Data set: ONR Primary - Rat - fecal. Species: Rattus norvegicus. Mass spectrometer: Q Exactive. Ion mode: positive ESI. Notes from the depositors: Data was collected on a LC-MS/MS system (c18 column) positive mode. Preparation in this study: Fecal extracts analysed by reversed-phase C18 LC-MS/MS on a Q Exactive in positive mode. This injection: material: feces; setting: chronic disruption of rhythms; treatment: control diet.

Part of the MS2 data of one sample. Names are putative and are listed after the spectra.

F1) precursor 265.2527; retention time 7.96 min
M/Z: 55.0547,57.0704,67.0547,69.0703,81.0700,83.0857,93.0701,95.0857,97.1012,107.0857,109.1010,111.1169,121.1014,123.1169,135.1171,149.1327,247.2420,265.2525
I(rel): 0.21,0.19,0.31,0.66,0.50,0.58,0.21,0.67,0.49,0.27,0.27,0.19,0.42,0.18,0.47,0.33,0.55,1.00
ion: C4H7+,C4H9+,C5H7+,C5H9+,C6H9+,C6H11+,C7H9+,C7H11+,C7H13+,C8H11+,C8H13+,C8H15+,C9H13+,C9H15+,C10H15+,C11H17+,C18H31+,C18H33O+ (precursor)
F2) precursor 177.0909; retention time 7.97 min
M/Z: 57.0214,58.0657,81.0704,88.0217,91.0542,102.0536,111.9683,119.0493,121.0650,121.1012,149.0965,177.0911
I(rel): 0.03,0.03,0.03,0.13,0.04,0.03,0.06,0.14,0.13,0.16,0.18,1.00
ion: -,-,C6H9+,-,C7H7+,-,-,C8H7O+,C8H9O+,C9H13+,C10H13O+,C11H13O2+ (precursor)
F3) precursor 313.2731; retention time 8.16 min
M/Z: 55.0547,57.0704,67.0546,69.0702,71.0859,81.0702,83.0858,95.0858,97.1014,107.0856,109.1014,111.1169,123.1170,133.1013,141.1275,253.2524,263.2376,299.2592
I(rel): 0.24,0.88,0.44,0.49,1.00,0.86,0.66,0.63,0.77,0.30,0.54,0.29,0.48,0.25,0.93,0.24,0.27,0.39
ion: C4H7+,C4H9+,C5H7+,C5H9+,C5H11+,C6H9+,C6H11+,C7H11+,C7H13+,C8H11+,C8H13+,C8H15+,C9H15+,C10H13+,C9H17O+,C17H33O+,C18H31O+,C18H35O3+
F4) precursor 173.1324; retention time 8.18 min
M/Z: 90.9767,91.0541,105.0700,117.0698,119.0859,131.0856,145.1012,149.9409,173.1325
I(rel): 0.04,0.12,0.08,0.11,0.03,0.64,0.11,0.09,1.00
ion: -,C7H7+,C8H9+,C9H9+,C9H11+,C10H11+,C11H13+,-,C13H17+ (precursor)
F5) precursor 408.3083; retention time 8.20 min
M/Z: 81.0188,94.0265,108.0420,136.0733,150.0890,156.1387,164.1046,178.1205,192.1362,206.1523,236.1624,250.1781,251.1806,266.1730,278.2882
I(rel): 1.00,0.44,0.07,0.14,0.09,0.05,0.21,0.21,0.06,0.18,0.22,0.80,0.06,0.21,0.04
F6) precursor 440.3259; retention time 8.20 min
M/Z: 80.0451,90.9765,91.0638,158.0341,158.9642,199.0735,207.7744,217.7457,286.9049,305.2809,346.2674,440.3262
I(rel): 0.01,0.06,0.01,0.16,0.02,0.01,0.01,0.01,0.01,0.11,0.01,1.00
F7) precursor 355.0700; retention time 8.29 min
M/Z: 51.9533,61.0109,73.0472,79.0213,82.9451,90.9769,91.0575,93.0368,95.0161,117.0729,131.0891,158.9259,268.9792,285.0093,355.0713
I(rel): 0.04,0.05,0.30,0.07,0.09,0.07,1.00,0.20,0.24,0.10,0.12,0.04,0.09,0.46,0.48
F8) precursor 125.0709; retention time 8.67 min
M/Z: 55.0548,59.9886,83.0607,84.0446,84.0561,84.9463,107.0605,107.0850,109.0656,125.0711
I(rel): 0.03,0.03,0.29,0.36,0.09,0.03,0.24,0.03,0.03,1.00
ion: C4H7+,-,C4H7N2+,C4H6NO+,-,-,C6H7N2+,-,-,C6H9N2O+ (precursor)
F9) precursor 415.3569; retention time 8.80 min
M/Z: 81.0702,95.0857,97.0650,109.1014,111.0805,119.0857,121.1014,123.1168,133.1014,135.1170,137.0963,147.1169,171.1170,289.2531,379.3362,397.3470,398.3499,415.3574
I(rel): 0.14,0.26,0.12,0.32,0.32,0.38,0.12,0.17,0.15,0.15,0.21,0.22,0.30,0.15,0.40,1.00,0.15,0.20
ion: C6H9+,C7H11+,C6H9O+,C8H13+,C7H11O+,C9H11+,C9H13+,C9H15+,C10H13+,C10H15+,C9H13O+,C11H15+,C13H15+,C20H33O+,C28H43+,C28H45O+,-,C28H47O2+ (precursor)
F10) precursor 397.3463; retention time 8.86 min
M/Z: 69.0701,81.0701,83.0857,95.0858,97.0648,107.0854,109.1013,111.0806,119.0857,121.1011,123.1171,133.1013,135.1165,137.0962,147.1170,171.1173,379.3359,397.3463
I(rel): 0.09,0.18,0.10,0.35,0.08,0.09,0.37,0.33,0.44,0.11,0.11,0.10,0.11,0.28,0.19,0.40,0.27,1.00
ion: C5H9+,C6H9+,C6H11+,C7H11+,C6H9O+,C8H11+,C8H13+,C7H11O+,C9H11+,C9H13+,C9H15+,C10H13+,C10H15+,C9H13O+,C11H15+,C13H15+,C28H43+,C28H45O+ (precursor)
F11) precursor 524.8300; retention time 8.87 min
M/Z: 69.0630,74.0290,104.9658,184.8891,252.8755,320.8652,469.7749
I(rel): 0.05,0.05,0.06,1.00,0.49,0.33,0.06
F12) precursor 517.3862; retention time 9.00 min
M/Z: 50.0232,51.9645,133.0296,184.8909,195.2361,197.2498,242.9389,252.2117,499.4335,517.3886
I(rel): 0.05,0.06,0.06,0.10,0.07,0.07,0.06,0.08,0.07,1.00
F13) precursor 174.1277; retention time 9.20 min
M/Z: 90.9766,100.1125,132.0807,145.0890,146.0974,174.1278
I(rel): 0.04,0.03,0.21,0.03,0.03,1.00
ion: -,-,C9H10N+,C10H11N+•,C10H12N+,C12H16N+ (precursor)
F14) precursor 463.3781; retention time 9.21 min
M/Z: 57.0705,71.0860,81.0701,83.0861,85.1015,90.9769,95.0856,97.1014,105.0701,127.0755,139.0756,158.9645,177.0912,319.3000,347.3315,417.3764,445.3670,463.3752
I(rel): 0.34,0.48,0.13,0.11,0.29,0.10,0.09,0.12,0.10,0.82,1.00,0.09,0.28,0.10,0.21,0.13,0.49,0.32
ion: C4H9+,C5H11+,C6H9+,C6H11+,C6H13+,-,C7H11+,C7H13+,C8H9+,C7H11O2+,C8H11O2+,-,C11H13O2+,C22H39O+,C24H43O+,-,C29H49O3+,C29H51O4+ (precursor)
F15) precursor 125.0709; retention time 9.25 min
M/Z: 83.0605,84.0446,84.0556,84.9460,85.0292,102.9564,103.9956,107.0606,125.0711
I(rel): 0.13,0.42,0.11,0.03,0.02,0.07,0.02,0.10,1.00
ion: C4H7N2+,C4H6NO+,-,-,-,-,-,C6H7N2+,C6H9N2O+ (precursor)
F16) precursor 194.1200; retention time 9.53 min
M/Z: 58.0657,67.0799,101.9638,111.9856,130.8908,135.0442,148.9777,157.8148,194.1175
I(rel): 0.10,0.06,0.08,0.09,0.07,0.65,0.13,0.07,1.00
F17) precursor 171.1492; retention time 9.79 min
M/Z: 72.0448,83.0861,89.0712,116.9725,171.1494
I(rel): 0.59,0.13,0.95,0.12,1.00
ion: C3H6NO+,C6H11+,C3H9N2O+,-,C9H19N2O+ (precursor)
F18) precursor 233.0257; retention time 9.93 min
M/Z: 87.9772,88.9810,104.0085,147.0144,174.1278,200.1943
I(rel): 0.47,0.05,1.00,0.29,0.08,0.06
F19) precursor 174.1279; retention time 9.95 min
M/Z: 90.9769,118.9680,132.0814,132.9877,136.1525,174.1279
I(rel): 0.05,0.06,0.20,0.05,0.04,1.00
ion: -,-,C9H10N+,-,-,C12H16N+ (precursor)
F20) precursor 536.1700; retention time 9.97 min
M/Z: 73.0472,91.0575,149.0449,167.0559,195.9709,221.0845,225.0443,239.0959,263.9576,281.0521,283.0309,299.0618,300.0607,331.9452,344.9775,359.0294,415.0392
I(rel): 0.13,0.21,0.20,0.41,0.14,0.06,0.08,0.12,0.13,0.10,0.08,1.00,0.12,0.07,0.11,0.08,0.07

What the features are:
F1 (265.2527): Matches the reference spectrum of FA 18:1: C18H34O2, ion [M+H-H2O]+. Double-bond position and branching are not determined. Compound class: fatty acid.
F2 (177.0909): Composition C11H13O2+; not identified further.
F3 (313.2731): Composition C19H37O3+; not identified further. Class: Fatty Acyls.
F4 (173.1324): Composition C13H17+; not identified further.
F5 (408.3083): Not annotated.
F6 (440.3259): Not annotated.
F7 (355.0700): Unknown.
F8 (125.0709): Composition C6H9N2O+; not identified further.
F9 (415.3569): C28H47O2+; most likely C28H46O2 as [M+H]+. No structure assigned. Class: Steroids and steroid derivatives.
F10 (397.3463): Composition C28H45O+; not identified further. Class: Steroids and steroid derivatives. May be an in-source fragment of F9.
F11 (524.8300): No annotation.
F12 (517.3862): Unknown.
F13 (174.1277): C12H16N+; most likely C12H15N as [M+H]+. No structure assigned.
Ranked candidates for C12H15N [M+H]+: 11-methyl-1-azatricyclo[6.3.1.04,12]dodeca-4,6,8(12)-triene, CC1CCc2cccc3c2N1CC3: 0.07; 2,3,3a,4,5,6-hexahydro-1H-benzo[de]quinoline, c1cc2c3c(c1)NCCC3CCC2: 0.04; N-(2-ethenyl-5-propan-2-ylphenyl)methanimine, C=Cc1ccc(C(C)C)cc1N=C: 0.03; none of these: 0.86
F14 (463.3781): Composition C29H51O4+; not identified further.
F15 (125.0709): Composition C6H9N2O+; not identified further.
F16 (194.1200): No confident match or formula.
F17 (171.1492): C9H19N2O+; most likely C9H18N2O as [M+H]+. No structure assigned.
Ranked candidates for C9H18N2O [M+H]+: 3-Cyclohexyl-1,1-dimethylurea, CN(C)C(=O)NC1CCCCC1: 0.26; none of these: 0.74
F18 (233.0257): No confident match or formula.
F19 (174.1279): C12H16N+; most likely C12H15N as [M+H]+. No structure assigned.
F20 (536.1700): No annotation.
